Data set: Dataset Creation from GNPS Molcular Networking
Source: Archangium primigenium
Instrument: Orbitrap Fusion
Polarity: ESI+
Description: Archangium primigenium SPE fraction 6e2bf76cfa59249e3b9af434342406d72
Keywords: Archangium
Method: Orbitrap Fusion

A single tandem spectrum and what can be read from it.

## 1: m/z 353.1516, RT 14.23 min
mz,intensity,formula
87.0438,100,C4H7O2+
120.0804,98,C8H10N+
176.1065,80,C11H14NO+
89.0594,56,
150.0578,54,C5H12NO2S+
59.0490,54,C3H7O+
101.0593,37,C5H9O2+
133.0855,25,
115.0749,20,C6H11O2+
104.0525,16,C4H10NS+
85.1009,15,C6H13+
71.0853,14,C5H11+
117.0906,14,C6H13O2+
133.0315,14,C5H9O2S+
57.0697,14,C4H9+
195.1227,14,
73.0282,10,C3H5O2+
102.0627,8,
177.1107,7,
206.1170,7,C12H16NO2+
204.1016,6,C12H14NO2+
107.0700,6,C4H11O3+
335.2797,5,
69.0697,5,C5H9+
97.0645,4,C6H9O+
70.0649,4,C4H8N+
83.0852,4,
151.0959,4,
74.0962,4,
57.0334,3,
121.0838,3,
90.0629,3,
72.0807,3,
109.1011,3,
105.0697,3,
88.0472,3,
-> Likely formula C17H24N2O4S ([M+H]+, ion C17H25N2O4S+). Class: Carboxylic acids and derivatives.
Ranked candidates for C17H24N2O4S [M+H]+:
- CCC(=O)NC(Cc1ccccc1)C(=O)NC(CCSC)C(=O)O (in silico): 10%
- not listed: 90%
